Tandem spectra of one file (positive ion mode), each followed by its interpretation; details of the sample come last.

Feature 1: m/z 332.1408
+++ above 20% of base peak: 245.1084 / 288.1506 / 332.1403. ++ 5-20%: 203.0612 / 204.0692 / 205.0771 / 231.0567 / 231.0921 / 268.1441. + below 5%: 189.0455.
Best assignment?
Composition C17H19FN3O3+; not identified further. Likely class: Quinolines and derivatives. Eluted at 3.8 min.
Assigned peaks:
332.1403 precursor
288.1506 C16H19FN3O+ (CO2 lost)
268.1441 C16H18N3O+ (CHFO2 lost)
231.0567 C12H8FN2O2+
205.0771 C11H10FN2O+
189.0455 C10H6FN2O+

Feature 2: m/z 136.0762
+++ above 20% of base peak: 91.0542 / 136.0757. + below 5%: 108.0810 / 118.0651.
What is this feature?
Composition C8H10NO+; not identified further. Likely class: Benzene and substituted derivatives. Eluted at 3.8 min.
Assigned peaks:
136.0757 precursor
91.0542 C7H7+ (CH3NO lost)

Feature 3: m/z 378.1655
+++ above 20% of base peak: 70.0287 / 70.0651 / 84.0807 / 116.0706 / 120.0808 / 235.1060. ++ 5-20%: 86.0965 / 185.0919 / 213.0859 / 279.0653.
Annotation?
Likely formula C18H23N3O6 ([M+H]+, ion C18H24N3O6+). Eluted at 3.8 min.
Candidates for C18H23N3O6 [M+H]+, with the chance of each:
Asp-Phe-Pro, NC(CC(=O)O)C(=O)NC(Cc1ccccc1)C(=O)N1CCCC1C(=O)O 0.19
other 0.81
Assigned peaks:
185.0919 C8H13N2O3+
120.0808 C8H10N+
116.0706 C5H10NO2+
86.0965 C5H12N+
84.0807 C5H10N+
70.0651 C4H8N+
70.0287 C3H4NO+

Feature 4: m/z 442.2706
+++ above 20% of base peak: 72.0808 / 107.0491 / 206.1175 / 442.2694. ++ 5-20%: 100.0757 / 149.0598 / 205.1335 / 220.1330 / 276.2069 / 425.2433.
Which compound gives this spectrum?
Likely formula C25H35N3O4 ([M+H]+, ion C25H36N3O4+). Likely class: Phenols. Eluted at 3.8 min.
Candidates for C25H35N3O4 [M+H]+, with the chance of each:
NCCCCN(CCCNC(=O)CCc1ccc(O)cc1)C(=O)CCc1ccc(O)cc1 (in silico) 0.17
O=C(CCc1ccc(O)cc1)NCCCCNCCCNC(=O)CCc1ccc(O)cc1 (in silico) 0.03
other 0.80
Assigned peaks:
442.2694 precursor
425.2433 C25H33N2O4+ (NH3 lost)
276.2069 C16H26N3O+
220.1330 C13H18NO2+
206.1175 C12H16NO2+
205.1335 C12H17N2O+
149.0598 C9H9O2+
107.0491 C7H7O+
100.0757 C5H10NO+
72.0808 C4H10N+

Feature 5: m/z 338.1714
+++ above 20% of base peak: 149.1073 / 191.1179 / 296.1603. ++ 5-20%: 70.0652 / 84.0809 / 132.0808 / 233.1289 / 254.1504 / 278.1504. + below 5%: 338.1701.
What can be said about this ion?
Composition C16H24N3O5+; not identified further. Likely class: Carboxylic acids and derivatives. Eluted at 3.8 min.
Assigned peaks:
338.1701 precursor
296.1603 C14H22N3O4+ (C2H2O lost)
278.1504 C14H20N3O3+ (C2H4O2 lost)
254.1504 C12H20N3O3+ (C4H4O2 lost)
233.1289 C13H17N2O2+
191.1179 C11H15N2O+
149.1073 C9H13N2+
132.0808 C9H10N+
84.0809 C5H10N+
70.0652 C4H8N+

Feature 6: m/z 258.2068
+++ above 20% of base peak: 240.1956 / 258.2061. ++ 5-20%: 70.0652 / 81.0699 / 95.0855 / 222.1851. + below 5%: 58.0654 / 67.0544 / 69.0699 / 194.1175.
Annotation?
Likely formula C14H27NO3 ([M+H]+, ion C14H28NO3+). Eluted at 3.8 min.
Candidates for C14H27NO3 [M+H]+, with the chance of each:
CC1NC(CCCCCCCC(=O)O)CCC1O 0.46
other 0.54
Assigned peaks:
258.2061 precursor
240.1956 C14H26NO2+ (H2O lost)
222.1851 C14H24NO+ (2 H2O lost)
95.0855 C7H11+
81.0699 C6H9+
70.0652 C4H8N+
69.0699 C5H9+
67.0544 C5H7+
58.0654 C3H8N+

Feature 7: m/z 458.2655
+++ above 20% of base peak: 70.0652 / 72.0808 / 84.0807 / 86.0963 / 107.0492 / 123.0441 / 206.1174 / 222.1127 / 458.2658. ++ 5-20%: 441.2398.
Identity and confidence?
Likely formula C25H35N3O5 ([M+H]+, ion C25H36N3O5+). Likely class: Phenols. Eluted at 3.8 min.
Assigned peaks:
458.2658 precursor
441.2398 C25H33N2O5+ (NH3 lost)
222.1127 C12H16NO3+
206.1174 C12H16NO2+
123.0441 C7H7O2+
107.0492 C7H7O+
86.0963 C5H12N+
84.0807 C5H10N+
72.0808 C4H10N+
70.0652 C4H8N+

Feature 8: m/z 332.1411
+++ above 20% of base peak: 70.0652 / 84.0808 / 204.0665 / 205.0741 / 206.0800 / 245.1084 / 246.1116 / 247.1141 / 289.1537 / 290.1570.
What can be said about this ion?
Likely formula C17H18FN3O3 ([M+H]+, ion C17H19FN3O3+). Likely class: Quinolines and derivatives. Eluted at 3.8 min.
Assigned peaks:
246.1116 C14H16NO3+ (C3H3FN2 lost)
245.1084 C14H14FN2O+ (C3H5NO2 lost)
205.0741 C11H11NO3+•
204.0665 C11H10NO3+
84.0808 C5H10N+
70.0652 C4H8N+

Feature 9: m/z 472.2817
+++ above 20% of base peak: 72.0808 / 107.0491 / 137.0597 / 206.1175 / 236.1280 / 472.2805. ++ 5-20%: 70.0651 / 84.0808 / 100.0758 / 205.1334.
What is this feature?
Likely formula C26H37N3O5 ([M+H]+, ion C26H38N3O5+). Likely class: Phenols. Eluted at 3.9 min.
Candidates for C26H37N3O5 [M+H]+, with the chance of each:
COc1cc(CCC(=O)NCCCN(CCCCN)C(=O)CCc2ccc(O)cc2)ccc1O (in silico) 0.12
COc1cc(CCC(=O)N(CCCCN)CCCNC(=O)CCc2ccc(O)cc2)ccc1O (in silico) 0.05
other 0.83
Assigned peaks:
472.2805 precursor
236.1280 C13H18NO3+
206.1175 C12H16NO2+
205.1334 C12H17N2O+
137.0597 C8H9O2+
107.0491 C7H7O+
100.0758 C5H10NO+
84.0808 C5H10N+
72.0808 C4H10N+
70.0651 C4H8N+

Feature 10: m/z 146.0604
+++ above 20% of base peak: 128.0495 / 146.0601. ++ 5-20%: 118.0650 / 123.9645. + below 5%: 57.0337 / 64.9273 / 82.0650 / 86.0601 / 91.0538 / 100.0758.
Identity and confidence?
Composition C9H8NO+; not identified further. Eluted at 3.9 min.
Assigned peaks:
146.0601 precursor
128.0495 C9H6N+ (H2O lost)
118.0650 C8H8N+ (CO lost)
91.0538 C7H7+ (C2HNO lost)
57.0337 C3H5O+ (C6H3N lost)

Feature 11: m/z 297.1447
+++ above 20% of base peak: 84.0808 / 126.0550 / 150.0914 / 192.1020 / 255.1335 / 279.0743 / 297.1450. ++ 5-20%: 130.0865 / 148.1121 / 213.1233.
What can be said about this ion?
Likely formula C14H20N2O5 ([M+H]+, ion C14H21N2O5+). Likely class: Carboxylic acids and derivatives. Eluted at 3.9 min.
Assigned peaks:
297.1450 precursor
255.1335 C12H19N2O4+ (C2H2O lost)
213.1233 C10H17N2O3+ (C4H4O2 lost)
192.1020 C11H14NO2+
150.0914 C9H12NO+
148.1121 C10H14N+
130.0865 C6H12NO2+
126.0550 C6H8NO2+
84.0808 C5H10N+

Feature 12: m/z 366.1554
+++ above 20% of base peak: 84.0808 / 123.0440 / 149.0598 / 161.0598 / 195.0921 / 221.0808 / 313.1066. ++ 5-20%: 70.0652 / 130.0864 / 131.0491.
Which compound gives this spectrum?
Composition C18H24NO7+; not identified further. Eluted at 3.9 min.
Assigned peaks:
313.1066 C18H17O5+ (2 H2O + NH3 lost)
221.0808 C12H13O4+
161.0598 C10H9O2+
149.0598 C9H9O2+
131.0491 C9H7O+
123.0440 C7H7O2+

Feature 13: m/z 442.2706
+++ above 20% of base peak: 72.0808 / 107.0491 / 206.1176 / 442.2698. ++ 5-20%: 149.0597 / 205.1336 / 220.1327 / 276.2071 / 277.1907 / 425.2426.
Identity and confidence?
Likely formula C25H35N3O4 ([M+H]+, ion C25H36N3O4+). Likely class: Phenols. Eluted at 3.9 min.
Candidates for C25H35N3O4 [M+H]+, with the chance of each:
NCCCCN(CCCNC(=O)CCc1ccc(O)cc1)C(=O)CCc1ccc(O)cc1 (in silico) 0.17
O=C(CCc1ccc(O)cc1)NCCCCNCCCNC(=O)CCc1ccc(O)cc1 (in silico) 0.03
other 0.80
Assigned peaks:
442.2698 precursor
425.2426 C25H33N2O4+ (NH3 lost)
277.1907 C16H25N2O2+
276.2071 C16H26N3O+
220.1327 C13H18NO2+
206.1176 C12H16NO2+
205.1336 C12H17N2O+
149.0597 C9H9O2+
107.0491 C7H7O+
72.0808 C4H10N+

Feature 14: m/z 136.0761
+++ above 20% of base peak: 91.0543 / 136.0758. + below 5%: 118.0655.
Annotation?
Composition C8H10NO+; not identified further. Likely class: Benzene and substituted derivatives. Eluted at 3.9 min.
Assigned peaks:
136.0758 precursor
91.0543 C7H7+ (CH3NO lost)

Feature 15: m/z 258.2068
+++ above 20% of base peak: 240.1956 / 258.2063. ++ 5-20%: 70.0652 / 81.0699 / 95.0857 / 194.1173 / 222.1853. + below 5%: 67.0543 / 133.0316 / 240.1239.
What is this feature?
Likely formula C14H27NO3 ([M+H]+, ion C14H28NO3+). Eluted at 3.9 min.
Candidates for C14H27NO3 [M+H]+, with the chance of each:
CC1NC(CCCCCCCC(=O)O)CCC1O 0.46
other 0.54
Assigned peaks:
258.2063 precursor
240.1956 C14H26NO2+ (H2O lost)
222.1853 C14H24NO+ (2 H2O lost)
95.0857 C7H11+
81.0699 C6H9+
70.0652 C4H8N+
67.0543 C5H7+

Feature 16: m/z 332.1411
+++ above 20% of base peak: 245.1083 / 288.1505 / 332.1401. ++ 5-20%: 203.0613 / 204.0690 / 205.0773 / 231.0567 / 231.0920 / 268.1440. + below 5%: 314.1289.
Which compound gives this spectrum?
Likely formula C17H18FN3O3 ([M+H]+, ion C17H19FN3O3+). Likely class: Quinolines and derivatives. Eluted at 3.9 min.
Assigned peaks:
332.1401 precursor
314.1289 C17H17FN3O2+ (H2O lost)
288.1505 C16H19FN3O+ (CO2 lost)
268.1440 C16H18N3O+ (CHFO2 lost)
231.0567 C12H8FN2O2+
205.0773 C11H10FN2O+

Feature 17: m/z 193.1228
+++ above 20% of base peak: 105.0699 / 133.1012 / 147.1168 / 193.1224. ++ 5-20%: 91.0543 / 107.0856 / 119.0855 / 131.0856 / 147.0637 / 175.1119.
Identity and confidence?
Composition C12H17O2+; not identified further. Eluted at 3.9 min.
Assigned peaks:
193.1224 precursor
175.1119 C12H15O+ (H2O lost)
147.1168 C11H15+ (CH2O2 lost)
133.1012 C10H13+ (C2H4O2 lost)
131.0856 C10H11+ (C2H6O2 lost)
119.0855 C9H11+ (C3H6O2 lost)
107.0856 C8H11+ (C4H6O2 lost)
105.0699 C8H9+ (C4H8O2 lost)
91.0543 C7H7+

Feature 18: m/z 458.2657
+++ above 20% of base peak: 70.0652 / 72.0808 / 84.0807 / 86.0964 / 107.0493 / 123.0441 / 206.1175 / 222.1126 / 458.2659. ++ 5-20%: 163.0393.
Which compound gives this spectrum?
Likely formula C25H35N3O5 ([M+H]+, ion C25H36N3O5+). Likely class: Phenols. Eluted at 3.9 min.
Assigned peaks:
458.2659 precursor
222.1126 C12H16NO3+
206.1175 C12H16NO2+
163.0393 C9H7O3+
123.0441 C7H7O2+
107.0493 C7H7O+
86.0964 C5H12N+
84.0807 C5H10N+
72.0808 C4H10N+
70.0652 C4H8N+

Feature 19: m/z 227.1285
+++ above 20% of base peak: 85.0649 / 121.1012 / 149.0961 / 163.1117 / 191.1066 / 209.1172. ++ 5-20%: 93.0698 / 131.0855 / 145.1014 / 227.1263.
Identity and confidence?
Likely formula C12H18O4 ([M+H]+, ion C12H19O4+). Eluted at 3.9 min.
Candidates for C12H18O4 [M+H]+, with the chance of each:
12-hydroxyjasmonic acid, O=C(O)CC1CCC(=O)C1CC=CCCO 0.14
5-[4-(5-oxooxolan-2-yl)butyl]oxolan-2-one, O=C1CCC(CCCCC2CCC(=O)O2)O1 0.14
other 0.72
Assigned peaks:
227.1263 precursor
209.1172 C12H17O3+ (H2O lost)
191.1066 C12H15O2+ (2 H2O lost)
163.1117 C11H15O+ (CH2O2 + H2O lost)
149.0961 C10H13O+ (C2H6O3 lost)
145.1014 C11H13+ (CH6O4 lost)
131.0855 C10H11+ (C2H8O4 lost)
121.1012 C9H13+
93.0698 C7H9+
85.0649 C5H9O+

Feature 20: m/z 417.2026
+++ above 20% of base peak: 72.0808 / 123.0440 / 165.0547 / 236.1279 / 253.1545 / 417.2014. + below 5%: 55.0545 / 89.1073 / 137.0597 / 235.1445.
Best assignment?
Composition C22H29N2O6+; not identified further. Likely class: Phenols. Eluted at 3.9 min.
Assigned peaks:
417.2014 precursor
253.1545 C13H21N2O3+
236.1279 C13H18NO3+
235.1445 C13H19N2O2+
165.0547 C9H9O3+
123.0440 C7H7O2+
72.0808 C4H10N+

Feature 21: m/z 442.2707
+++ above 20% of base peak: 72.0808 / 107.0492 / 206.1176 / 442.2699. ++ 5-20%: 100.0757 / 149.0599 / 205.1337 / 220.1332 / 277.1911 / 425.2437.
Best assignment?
Likely formula C25H35N3O4 ([M+H]+, ion C25H36N3O4+). Likely class: Phenols. Eluted at 3.9 min.
Candidates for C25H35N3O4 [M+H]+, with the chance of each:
NCCCCN(CCCNC(=O)CCc1ccc(O)cc1)C(=O)CCc1ccc(O)cc1 (in silico) 0.17
O=C(CCc1ccc(O)cc1)NCCCCNCCCNC(=O)CCc1ccc(O)cc1 (in silico) 0.03
other 0.80
Assigned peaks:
442.2699 precursor
425.2437 C25H33N2O4+ (NH3 lost)
277.1911 C16H25N2O2+
220.1332 C13H18NO2+
206.1176 C12H16NO2+
205.1337 C12H17N2O+
149.0599 C9H9O2+
107.0492 C7H7O+
100.0757 C5H10NO+
72.0808 C4H10N+

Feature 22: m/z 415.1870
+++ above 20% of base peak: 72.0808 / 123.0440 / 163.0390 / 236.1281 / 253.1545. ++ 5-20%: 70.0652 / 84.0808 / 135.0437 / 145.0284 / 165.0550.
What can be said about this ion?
Likely formula C22H26N2O6 ([M+H]+, ion C22H27N2O6+). Likely class: Cinnamic acids and derivatives. Eluted at 3.9 min.
Candidates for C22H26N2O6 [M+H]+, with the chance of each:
O=C(C=Cc1ccc(O)c(O)c1)NCCCCNC(=O)CCc1ccc(O)c(O)c1 (in silico) 0.22
other 0.78
Assigned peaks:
253.1545 C13H21N2O3+
236.1281 C13H18NO3+
165.0550 C9H9O3+
163.0390 C9H7O3+
145.0284 C9H5O2+
135.0437 C8H7O2+
123.0440 C7H7O2+
84.0808 C5H10N+
72.0808 C4H10N+
70.0652 C4H8N+

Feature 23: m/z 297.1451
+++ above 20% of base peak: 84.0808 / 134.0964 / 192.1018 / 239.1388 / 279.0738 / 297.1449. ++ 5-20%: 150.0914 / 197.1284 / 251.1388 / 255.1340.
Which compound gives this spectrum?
Likely formula C14H20N2O5 ([M+H]+, ion C14H21N2O5+). Likely class: Carboxylic acids and derivatives. Eluted at 4.0 min.
Assigned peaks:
297.1449 precursor
255.1340 C12H19N2O4+ (C2H2O lost)
251.1388 C13H19N2O3+ (CH2O2 lost)
239.1388 C12H19N2O3+ (C2H2O2 lost)
197.1284 C10H17N2O2+
192.1018 C11H14NO2+
150.0914 C9H12NO+
134.0964 C9H12N+
84.0808 C5H10N+

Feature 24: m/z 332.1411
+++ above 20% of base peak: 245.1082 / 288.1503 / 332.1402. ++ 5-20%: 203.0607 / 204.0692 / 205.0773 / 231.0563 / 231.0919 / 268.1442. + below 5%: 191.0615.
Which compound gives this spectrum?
Likely formula C17H18FN3O3 ([M+H]+, ion C17H19FN3O3+). Likely class: Quinolines and derivatives. Eluted at 4.0 min.
Assigned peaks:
332.1402 precursor
288.1503 C16H19FN3O+ (CO2 lost)
268.1442 C16H18N3O+ (CHFO2 lost)
231.0919 C16H11N2+
231.0563 C12H8FN2O2+
205.0773 C11H10FN2O+
191.0615 C10H8FN2O+

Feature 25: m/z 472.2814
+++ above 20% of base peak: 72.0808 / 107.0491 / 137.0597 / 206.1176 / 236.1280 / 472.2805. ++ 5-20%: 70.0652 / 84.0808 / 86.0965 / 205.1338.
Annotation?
Likely formula C26H37N3O5 ([M+H]+, ion C26H38N3O5+). Likely class: Phenols. Eluted at 4.0 min.
Candidates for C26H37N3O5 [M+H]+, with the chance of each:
COc1cc(CCC(=O)NCCCN(CCCCN)C(=O)CCc2ccc(O)cc2)ccc1O (in silico) 0.12
COc1cc(CCC(=O)N(CCCCN)CCCNC(=O)CCc2ccc(O)cc2)ccc1O (in silico) 0.05
other 0.83
Assigned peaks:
472.2805 precursor
236.1280 C13H18NO3+
206.1176 C12H16NO2+
205.1338 C12H17N2O+
137.0597 C8H9O2+
107.0491 C7H7O+
86.0965 C5H12N+
84.0808 C5H10N+
72.0808 C4H10N+
70.0652 C4H8N+

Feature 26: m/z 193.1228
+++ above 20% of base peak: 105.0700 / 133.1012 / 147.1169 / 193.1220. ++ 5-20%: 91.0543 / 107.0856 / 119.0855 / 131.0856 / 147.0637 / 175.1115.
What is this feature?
Composition C12H17O2+; not identified further. Eluted at 4.0 min.
Assigned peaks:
193.1220 precursor
175.1115 C12H15O+ (H2O lost)
147.1169 C11H15+ (CH2O2 lost)
133.1012 C10H13+ (C2H4O2 lost)
131.0856 C10H11+ (C2H6O2 lost)
119.0855 C9H11+ (C3H6O2 lost)
107.0856 C8H11+ (C4H6O2 lost)
105.0700 C8H9+ (C4H8O2 lost)
91.0543 C7H7+

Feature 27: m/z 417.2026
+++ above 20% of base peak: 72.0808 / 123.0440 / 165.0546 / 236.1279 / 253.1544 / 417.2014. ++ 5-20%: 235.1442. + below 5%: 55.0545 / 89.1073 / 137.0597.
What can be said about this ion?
Likely formula C22H28N2O6 ([M+H]+, ion C22H29N2O6+). Likely class: Phenols. Eluted at 4.0 min.
Candidates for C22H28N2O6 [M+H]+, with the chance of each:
O=C(CCc1ccc(O)c(O)c1)NCCCCNC(=O)CCc1ccc(O)c(O)c1 (in silico) 0.20
O=C(CCc1ccc(O)cc1O)NCCCCNC(=O)CCc1ccc(O)cc1O 0.04
other 0.76
Assigned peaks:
417.2014 precursor
253.1544 C13H21N2O3+
236.1279 C13H18NO3+
235.1442 C13H19N2O2+
165.0546 C9H9O3+
123.0440 C7H7O2+
72.0808 C4H10N+

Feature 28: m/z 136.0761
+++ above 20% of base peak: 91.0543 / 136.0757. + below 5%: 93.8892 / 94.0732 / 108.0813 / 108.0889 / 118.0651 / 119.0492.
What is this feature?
Composition C8H10NO+; not identified further. Likely class: Benzene and substituted derivatives. Eluted at 4.0 min.
Assigned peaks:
136.0757 precursor
91.0543 C7H7+ (CH3NO lost)

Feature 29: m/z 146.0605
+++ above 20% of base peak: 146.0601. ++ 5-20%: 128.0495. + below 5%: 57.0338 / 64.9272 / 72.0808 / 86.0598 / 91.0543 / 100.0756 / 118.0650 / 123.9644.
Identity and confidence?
Composition C9H8NO+; not identified further. Eluted at 4.0 min.
Assigned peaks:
146.0601 precursor
128.0495 C9H6N+ (H2O lost)
118.0650 C8H8N+ (CO lost)
91.0543 C7H7+ (C2HNO lost)
57.0338 C3H5O+ (C6H3N lost)

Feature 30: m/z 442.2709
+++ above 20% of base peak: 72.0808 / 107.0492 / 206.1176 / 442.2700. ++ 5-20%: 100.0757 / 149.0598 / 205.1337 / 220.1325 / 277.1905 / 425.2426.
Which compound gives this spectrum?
Likely formula C25H35N3O4 ([M+H]+, ion C25H36N3O4+). Likely class: Phenols. Eluted at 4.0 min.
Candidates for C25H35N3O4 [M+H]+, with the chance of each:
NCCCCN(CCCNC(=O)CCc1ccc(O)cc1)C(=O)CCc1ccc(O)cc1 (in silico) 0.17
O=C(CCc1ccc(O)cc1)NCCCCNCCCNC(=O)CCc1ccc(O)cc1 (in silico) 0.03
other 0.80
Assigned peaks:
442.2700 precursor
425.2426 C25H33N2O4+ (NH3 lost)
277.1905 C16H25N2O2+
220.1325 C13H18NO2+
206.1176 C12H16NO2+
205.1337 C12H17N2O+
149.0598 C9H9O2+
107.0492 C7H7O+
100.0757 C5H10NO+
72.0808 C4H10N+

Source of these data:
Organism or sample type: Mus musculus
Mass spectrometer: Q Exactive
Material: feces
Method: Q Exactive
Strain: C57BL/6J
Title: Hyperglycemic Gut Antibiotic Resilience
Tags: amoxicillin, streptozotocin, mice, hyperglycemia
